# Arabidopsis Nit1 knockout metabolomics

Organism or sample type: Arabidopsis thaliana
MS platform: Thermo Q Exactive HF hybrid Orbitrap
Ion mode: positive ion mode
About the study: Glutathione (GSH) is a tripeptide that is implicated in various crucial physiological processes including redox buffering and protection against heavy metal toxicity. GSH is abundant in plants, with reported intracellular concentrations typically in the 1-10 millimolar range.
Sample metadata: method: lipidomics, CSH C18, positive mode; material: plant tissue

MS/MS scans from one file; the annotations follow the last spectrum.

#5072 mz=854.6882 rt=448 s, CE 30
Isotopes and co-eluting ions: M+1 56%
strong (>30%): 397.3832 [C29H49+]
medium (5-30%): 161.1326 [C12H17+] 147.1170 [C11H15+] 135.1169 [C10H15+] 95.0857 175.1485 [C13H19+] 109.1013 [C8H13+] 149.1327 [C11H17+] 81.0701 121.1014 [C9H13+] 243.2108 [C18H27+]
weak (<5%): 257.2263 [C19H29+] 189.1636 [C14H21+] 203.1793 [C15H23+] 215.1797 [C16H23+] 123.1170 85.1013 133.1013 107.0858 [C8H11+] 97.1015 71.0857 119.0855 105.0699 229.1960 [C17H25+] 217.1949 [C16H25+] 163.1482 [C12H19+] 93.0700 261.2579 [C19H33+] 83.0858 111.1169 [C8H15+] 287.2748 315.3069 159.1169 137.1322 [C10H17+] 165.1642 [C12H21+] 151.1484 [C11H19+]
#5077 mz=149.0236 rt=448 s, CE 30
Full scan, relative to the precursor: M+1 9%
strong (>30%): 149.0236 [C8H5O3+ precursor]
medium (5-30%): 121.0285 [C7H5O2+ (CO lost)]
weak (<5%): 121.0396 93.0338 [C6H5O+ (C2O2 lost)] 111.0441
#5079 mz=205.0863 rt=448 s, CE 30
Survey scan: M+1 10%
strong (>30%): 149.0235 [C8H5O3+ (C4H8 lost)]
weak (<5%): 121.0285
#5089 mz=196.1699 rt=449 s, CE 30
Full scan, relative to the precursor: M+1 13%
strong (>30%): 196.1698 [C12H22NO+ precursor]
weak (<5%): 84.0444 [C4H6NO+ (C8H16 lost)] 95.0855 [C7H11+ (C5H11NO lost)] 81.0700 [C6H9+ (C6H13NO lost)]
#5093 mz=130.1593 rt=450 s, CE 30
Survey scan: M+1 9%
strong (>30%): 130.1592 [C8H20N+ precursor] 88.1122 [C5H14N+ (C3H6 lost)]
medium (5-30%): 74.0966 [C4H12N+ (C4H8 lost)]
weak (<5%): 86.0962
#5095 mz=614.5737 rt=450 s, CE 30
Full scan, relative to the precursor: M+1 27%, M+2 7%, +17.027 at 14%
strong (>30%): 579.5355 [C37H71O4+ (H2O + NH3 lost)] 81.0701 [C6H9+] 614.5751 [C37H76NO5+ precursor] 95.0857 [C7H11+] 313.2738 [C19H37O3+] 341.3054 [C21H41O3+] 109.1014 [C8H13+]
medium (5-30%): 123.1170 [C9H15+] 121.1012 [C9H13+] 149.1327 [C11H17+] 71.0858 [C5H11+] 107.0858 [C8H11+] 135.1169 [C10H15+] 85.1014 [C6H13+] 83.0856 [C6H11+] 137.1329 [C10H17+] 97.1013 [C7H13+] 119.0860 [C9H11+] 161.1326 [C12H17+] 93.0702 [C7H9+] 163.1480 [C12H19+] 189.1641 [C14H21+] 147.1171 [C11H15+] 82.0734 133.1010 [C10H13+] 203.1792 [C15H23+] 173.1325 [C13H17+] 159.1172 [C12H15+] 105.0701 [C8H9+] 177.1641 [C13H21+] 111.1167 [C8H15+] 110.1046 96.0888 79.0543 [C6H7+] 150.1360 175.1483 [C13H19+]
#5108 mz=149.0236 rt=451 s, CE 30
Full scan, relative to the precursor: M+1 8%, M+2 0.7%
strong (>30%): 149.0236 [C8H5O3+ precursor]
medium (5-30%): 121.0288 [C7H5O2+ (CO lost)]
weak (<5%): 121.0395 93.0337 [C6H5O+ (C2O2 lost)] 111.0443
#5109 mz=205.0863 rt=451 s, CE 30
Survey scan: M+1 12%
strong (>30%): 149.0235 [C8H5O3+ (C4H8 lost)]
weak (<5%): 121.0287
#5118 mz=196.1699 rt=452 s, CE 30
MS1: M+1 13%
strong (>30%): 196.1699 [C12H22NO+ precursor]
weak (<5%): 84.0446 [C4H6NO+ (C8H16 lost)] 95.0859 [C7H11+ (C5H11NO lost)] 81.0698 [C6H9+ (C6H13NO lost)]
#5138 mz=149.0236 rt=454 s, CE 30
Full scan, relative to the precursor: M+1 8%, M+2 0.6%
strong (>30%): 149.0236 [C8H5O3+ precursor]
medium (5-30%): 121.0285 [C7H5O2+ (CO lost)] 121.0396
weak (<5%): 93.0337 [C6H5O+ (C2O2 lost)] 111.0441
#5139 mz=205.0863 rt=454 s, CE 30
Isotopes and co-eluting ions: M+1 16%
strong (>30%): 149.0235 [C8H5O3+ (C4H8 lost)]
weak (<5%): 121.0285
#5143 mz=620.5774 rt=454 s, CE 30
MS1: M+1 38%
strong (>30%): 81.0700 [C6H9+] 95.0857 [C7H11+] 109.1013 [C8H13+] 121.1013 [C9H13+] 149.1326 [C11H17+] 107.0857 [C8H11+] 123.1168 [C9H15+] 135.1169 [C10H15+]
medium (5-30%): 93.0700 [C7H9+] 163.1480 [C12H19+] 161.1327 [C12H17+] 137.1324 [C10H17+] 133.1010 [C10H13+] 147.1169 [C11H15+] 189.1641 [C14H21+] 119.0860 [C9H11+] 105.0701 [C8H9+] 175.1480 [C13H19+] 177.1642 [C13H21+] 97.1013 [C7H13+] 79.0543 [C6H7+] 83.0856 [C6H11+] 203.1795 [C15H23+] 159.1172 [C12H15+] 231.2116 [C17H27+] 191.1795 [C14H23+] 173.1338
weak (<5%): 187.1481 145.1012 217.1950 91.0542 304.2236 215.1799 111.1167 257.2255 201.1647

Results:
5072 (854.6882): Tentative: *OCC1OC(OC2CCC3(C)C(=CCC4C3CCC3(C)C(C(C)CCC(CC)C(C)C)CCC43)C2)C(O)C(O)C1O with * = one 18:3 acyl chain (C53H88O7, [M+NH4]+).
5077 (149.0236): Ion formula C8H5O3+; adduct and structure open.
5079 (205.0863): Ion formula C12H13O3+; adduct and structure open. Possibly formed in the source. (p = 0.96)
5089 (196.1699): Ion formula C12H22NO+; adduct and structure open. (p = 1.00)
5093 (130.1593): Ion formula C8H20N+; adduct and structure open. (p = 1.00)
5095 (614.5737): [M+NH4]+ of DG 16:0_18:0, C37H72O5 (rule-based lipid annotation).
5108 (149.0236): Ion formula C8H5O3+; adduct and structure open.
5109 (205.0863): Ion formula C12H13O3+; adduct and structure open. Possibly formed in the source. (p = 1.00)
5118 (196.1699): Ion formula C12H22NO+; adduct and structure open. (p = 1.00)
5138 (149.0236): Ion formula C8H5O3+; adduct and structure open. (p = 1.00)
5139 (205.0863): Ion formula C12H13O3+; adduct and structure open. Possibly formed in the source.
5143 (620.5774): Tentative composition C43H74NO+. (p = 0.76)
